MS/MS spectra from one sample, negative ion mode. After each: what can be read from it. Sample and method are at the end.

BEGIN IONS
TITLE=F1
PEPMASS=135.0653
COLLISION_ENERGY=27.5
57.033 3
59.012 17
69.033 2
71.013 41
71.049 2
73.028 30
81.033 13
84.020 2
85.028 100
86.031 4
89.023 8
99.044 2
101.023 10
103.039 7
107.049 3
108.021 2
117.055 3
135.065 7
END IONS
Not annotated.

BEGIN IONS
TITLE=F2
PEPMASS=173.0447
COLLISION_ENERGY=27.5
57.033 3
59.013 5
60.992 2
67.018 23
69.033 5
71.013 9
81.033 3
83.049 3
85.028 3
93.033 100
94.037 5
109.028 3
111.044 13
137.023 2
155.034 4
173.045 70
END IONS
No confident match or formula.

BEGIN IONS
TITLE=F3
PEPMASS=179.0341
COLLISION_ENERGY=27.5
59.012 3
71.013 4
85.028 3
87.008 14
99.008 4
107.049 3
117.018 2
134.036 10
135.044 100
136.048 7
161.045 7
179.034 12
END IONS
Not annotated.

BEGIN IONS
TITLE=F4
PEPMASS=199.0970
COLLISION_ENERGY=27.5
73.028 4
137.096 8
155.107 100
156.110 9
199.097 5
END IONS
Unknown.

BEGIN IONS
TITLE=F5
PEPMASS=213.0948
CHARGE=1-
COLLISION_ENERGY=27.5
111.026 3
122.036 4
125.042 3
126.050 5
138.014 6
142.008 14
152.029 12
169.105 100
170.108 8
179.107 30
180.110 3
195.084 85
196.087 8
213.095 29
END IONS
Likely formula C11H18O2S ([M-H]-, ion C11H17O2S-). (p = 0.97).
Peak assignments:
- 213.095 C11H17O2S- precursor
- 195.084 C11H15OS- (loss of H2O)
- 179.107 C11H15O2- (loss of H2S)
- 169.105 C10H17S- (loss of CO2)
- 152.029 C8H8OS-•
- 142.008 C6H6O2S-•

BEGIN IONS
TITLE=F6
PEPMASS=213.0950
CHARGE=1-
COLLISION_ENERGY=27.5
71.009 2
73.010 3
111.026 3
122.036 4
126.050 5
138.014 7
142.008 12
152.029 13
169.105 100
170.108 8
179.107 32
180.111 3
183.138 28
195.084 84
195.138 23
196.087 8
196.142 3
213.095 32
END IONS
Likely formula C11H18O2S ([M-H]-, ion C11H17O2S-). (p = 0.97).
Peak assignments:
- 213.095 C11H17O2S- precursor
- 195.084 C11H15OS- (loss of H2O)
- 179.107 C11H15O2- (loss of H2S)
- 169.105 C10H17S- (loss of CO2)
- 152.029 C8H8OS-•

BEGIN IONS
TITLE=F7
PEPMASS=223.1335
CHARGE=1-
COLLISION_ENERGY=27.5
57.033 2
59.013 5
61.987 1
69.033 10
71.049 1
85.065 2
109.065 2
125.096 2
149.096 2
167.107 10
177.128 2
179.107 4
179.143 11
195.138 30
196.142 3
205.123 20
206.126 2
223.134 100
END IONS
Composition C13H19O3-; not identified further. Class: Fatty Acyls. (p = 1.00).
Peak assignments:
- 223.134 C13H19O3- precursor
- 205.123 C13H17O2- (loss of H2O)
- 195.138 C12H19O2- (loss of CO)
- 179.143 C12H19O- (loss of CO2)
- 179.107 C11H15O2- (loss of C2H4O)
- 177.128 C12H17O- (loss of CH2O2)
- 167.107 C10H15O2- (loss of C3H4O)
- 125.096 C8H13O- (loss of C5H6O2)

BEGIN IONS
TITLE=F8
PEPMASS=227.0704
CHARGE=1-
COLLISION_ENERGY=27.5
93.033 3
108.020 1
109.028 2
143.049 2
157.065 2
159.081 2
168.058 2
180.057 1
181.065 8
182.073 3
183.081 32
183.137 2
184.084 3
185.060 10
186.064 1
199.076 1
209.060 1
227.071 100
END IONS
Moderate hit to Resveratrol, Oc1ccc(C=Cc2cc(O)cc(O)c2)cc1; C14H12O3 as [M-H]-. The formula is firmer than the structure. Belongs to Phenylpropanoids and polyketides / Stilbenes. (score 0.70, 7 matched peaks).
Peak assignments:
- 227.071 C14H11O3- precursor
- 185.060 C12H9O2- (loss of C2H2O)
- 183.081 C13H11O- (loss of CO2)
- 181.065 C13H9O- (loss of CH2O2)
- 157.065 C11H9O- (loss of C3H2O2)
- 143.049 C10H7O- (loss of C4H4O2)

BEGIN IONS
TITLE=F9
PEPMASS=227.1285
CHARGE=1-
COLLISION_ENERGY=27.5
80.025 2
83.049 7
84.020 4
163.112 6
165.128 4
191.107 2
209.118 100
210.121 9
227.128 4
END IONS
Likely formula C12H20O4 ([M-H]-, ion C12H19O4-). (p = 0.99).
Peak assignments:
- 227.128 C12H19O4- precursor
- 209.118 C12H17O3- (loss of H2O)
- 165.128 C11H17O- (loss of CH2O3)
- 163.112 C11H15O- (loss of CH2O2 + H2O)

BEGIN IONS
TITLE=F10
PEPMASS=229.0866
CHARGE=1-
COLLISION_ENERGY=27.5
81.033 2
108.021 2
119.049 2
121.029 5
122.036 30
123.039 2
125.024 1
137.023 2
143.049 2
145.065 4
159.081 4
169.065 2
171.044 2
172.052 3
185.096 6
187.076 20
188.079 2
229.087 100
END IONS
Likely formula C14H14O3 ([M-H]-, ion C14H13O3-). (p = 0.97).
Peak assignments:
- 229.087 C14H13O3- precursor
- 187.076 C12H11O2- (loss of C2H2O)
- 185.096 C13H13O- (loss of CO2)
- 171.044 C11H7O2- (loss of C3H6O)
- 159.081 C11H11O- (loss of C3H2O2)
- 145.065 C10H9O- (loss of C4H4O2)
- 143.049 C10H7O- (loss of C4H6O2)
- 125.024 C6H5O3-
- 122.036 C7H6O2-•
- 121.029 C7H5O2-
- 119.049 C8H7O-
Candidates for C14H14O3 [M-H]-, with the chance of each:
- Oc1cccc(CCc2cc(O)cc(O)c2)c1 (38%)
- diorcinol, Cc1cc(O)cc(Oc2cc(C)cc(O)c2)c1 (6%)
- other (56%)

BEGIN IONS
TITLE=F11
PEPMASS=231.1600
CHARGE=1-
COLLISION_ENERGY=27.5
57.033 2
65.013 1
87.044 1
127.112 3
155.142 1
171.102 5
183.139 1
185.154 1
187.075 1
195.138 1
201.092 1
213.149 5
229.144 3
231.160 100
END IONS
Composition C12H23O4-; not identified further. (p = 1.00).
Peak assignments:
- 231.160 C12H23O4- precursor
- 213.149 C12H21O3- (loss of H2O)
- 183.139 C11H19O2- (loss of CH4O2)
- 171.102 C9H15O3- (loss of C3H8O)
- 127.112 C8H15O-

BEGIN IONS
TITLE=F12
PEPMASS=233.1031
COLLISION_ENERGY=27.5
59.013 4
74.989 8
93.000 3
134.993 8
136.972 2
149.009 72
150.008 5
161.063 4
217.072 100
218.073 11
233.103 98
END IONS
No confident match or formula.

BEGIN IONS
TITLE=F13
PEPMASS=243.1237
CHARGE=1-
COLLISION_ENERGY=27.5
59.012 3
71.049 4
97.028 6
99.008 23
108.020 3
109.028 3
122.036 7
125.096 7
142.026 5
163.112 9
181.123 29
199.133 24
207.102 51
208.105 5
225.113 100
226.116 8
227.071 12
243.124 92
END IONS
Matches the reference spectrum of 4-Oxododecanedioic acid. Formula C12H20O5, ion [M-H]-, structure O=C(O)CCCCCCCC(=O)CCC(=O)O. Shorthand FA 12:2;O3. Belongs to Keto acids and derivatives. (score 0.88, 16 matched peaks).
Peak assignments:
- 243.124 C12H19O5- precursor
- 225.113 C12H17O4- (loss of H2O)
- 207.102 C12H15O3- (loss of 2 H2O)
- 199.133 C11H19O3- (loss of CO2)
- 181.123 C11H17O2- (loss of CH2O3)
- 163.112 C11H15O- (loss of CH4O4)
- 125.096 C8H13O-

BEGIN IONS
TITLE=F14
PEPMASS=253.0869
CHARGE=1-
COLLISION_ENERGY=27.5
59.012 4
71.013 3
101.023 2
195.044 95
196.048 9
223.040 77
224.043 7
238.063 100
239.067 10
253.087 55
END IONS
Composition C16H13O3-; not identified further. Class: Phenanthrenes and derivatives. (p = 1.00).
Peak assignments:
- 253.087 C16H13O3- precursor
- 238.063 C15H10O3-•
- 195.044 C13H7O2- (loss of C3H6O)

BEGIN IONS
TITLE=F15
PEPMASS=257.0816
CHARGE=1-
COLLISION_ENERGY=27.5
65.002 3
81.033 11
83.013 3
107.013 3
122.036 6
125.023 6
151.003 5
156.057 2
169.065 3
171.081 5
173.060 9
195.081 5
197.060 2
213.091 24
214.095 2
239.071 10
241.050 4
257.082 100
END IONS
Composition C15H13O4-; not identified further. Class: Linear 1,3-diarylpropanoids. (p = 1.00).
Peak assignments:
- 257.082 C15H13O4- precursor
- 241.050 C14H9O4- (loss of CH4)
- 239.071 C15H11O3- (loss of H2O)
- 213.091 C14H13O2- (loss of CO2)
- 197.060 C13H9O2- (loss of C2H4O2)
- 195.081 C14H11O- (loss of CH2O3)
- 173.060 C11H9O2- (loss of C4H4O2)
- 171.081 C12H11O- (loss of C3H2O3)
- 169.065 C12H9O- (loss of C3H4O3)
- 156.057 C11H8O-•
- 125.023 C6H5O3-
- 122.036 C7H6O2-•

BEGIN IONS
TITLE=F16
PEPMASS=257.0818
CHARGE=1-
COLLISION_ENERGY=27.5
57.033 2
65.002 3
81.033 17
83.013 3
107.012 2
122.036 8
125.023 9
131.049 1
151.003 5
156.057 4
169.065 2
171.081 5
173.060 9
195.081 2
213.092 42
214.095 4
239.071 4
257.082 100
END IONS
Level 2: 2',4',6'-Trihydroxydihydrochalcone | C15H14O4 | [M-H]- | O=C(CCc1ccccc1)c1c(O)cc(O)cc1O. Compound class: Phenylpropanoids and polyketides > Linear 1,3-diarylpropanoids.
Peak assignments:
- 257.082 C15H13O4- precursor
- 239.071 C15H11O3- (loss of H2O)
- 213.092 C14H13O2- (loss of CO2)
- 195.081 C14H11O- (loss of CH2O3)
- 173.060 C11H9O2- (loss of C4H4O2)
- 171.081 C12H11O- (loss of C3H2O3)
- 169.065 C12H9O- (loss of C3H4O3)
- 125.023 C6H5O3- from *c1c(O)cc(O)cc1O
- 122.036 C7H6O2-•

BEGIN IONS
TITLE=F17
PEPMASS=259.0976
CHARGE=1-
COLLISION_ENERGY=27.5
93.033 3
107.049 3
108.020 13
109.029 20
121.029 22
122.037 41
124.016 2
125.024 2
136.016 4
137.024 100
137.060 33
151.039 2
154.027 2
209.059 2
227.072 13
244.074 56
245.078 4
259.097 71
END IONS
Composition C15H15O4-; not identified further. Class: Benzene and substituted derivatives. (p = 0.99).
Peak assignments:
- 259.097 C15H15O4- precursor
- 244.074 C14H12O4-•
- 227.072 C14H11O3- (loss of CH4O)
- 137.060 C8H9O2-
- 137.024 C7H5O3-
- 122.037 C7H6O2-•
- 121.029 C7H5O2-
- 109.029 C6H5O2-

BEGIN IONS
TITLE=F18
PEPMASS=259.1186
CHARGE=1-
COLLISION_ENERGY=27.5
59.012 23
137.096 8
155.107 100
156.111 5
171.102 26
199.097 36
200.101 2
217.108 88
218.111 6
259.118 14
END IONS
Composition C12H19O6-; not identified further. (p = 1.00).
Peak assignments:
- 259.118 C12H19O6- precursor
- 217.108 C10H17O5- (loss of C2H2O)
- 199.097 C10H15O4- (loss of C2H4O2)
- 171.102 C9H15O3- (loss of C3H4O3)
- 155.107 C9H15O2-

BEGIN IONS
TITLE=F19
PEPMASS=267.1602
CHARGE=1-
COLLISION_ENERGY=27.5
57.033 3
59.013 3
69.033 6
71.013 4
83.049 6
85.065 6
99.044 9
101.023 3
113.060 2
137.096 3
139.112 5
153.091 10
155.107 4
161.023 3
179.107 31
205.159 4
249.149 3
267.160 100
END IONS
Likely formula C15H24O4 ([M-H]-, ion C15H23O4-). (p = 0.94).
Peak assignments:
- 267.160 C15H23O4- precursor
- 249.149 C15H21O3- (loss of H2O)
- 205.159 C14H21O- (loss of CH2O3)
- 179.107 C11H15O2- (loss of C4H8O2)
- 155.107 C9H15O2-
- 153.091 C9H13O2-
- 137.096 C9H13O-

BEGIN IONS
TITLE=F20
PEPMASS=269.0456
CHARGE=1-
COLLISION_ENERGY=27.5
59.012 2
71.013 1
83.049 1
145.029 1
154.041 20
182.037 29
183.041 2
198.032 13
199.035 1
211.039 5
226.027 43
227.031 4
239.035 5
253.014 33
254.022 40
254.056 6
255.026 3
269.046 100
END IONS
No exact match. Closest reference: 5,7-Dihydroxy-2'-methoxyflavone, COc1ccccc1-c1cc(=O)c2c(O)cc(O)cc2o1 ([M-H]- 283.0612), shifted by -14.0157 (-CH2). So [M-H]- of C15H10O5. The formula is firmer than the structure. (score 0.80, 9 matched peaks).
Peak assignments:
- 269.046 C15H9O5- precursor
- 211.039 C13H7O3- (loss of C2H2O2)

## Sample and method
Study organism: Dioscorea bulbifera
MS platform: Q Exactive
Study: Reference metabolome of Dioscorea bulbifera, several tissues, redundant spectra removed
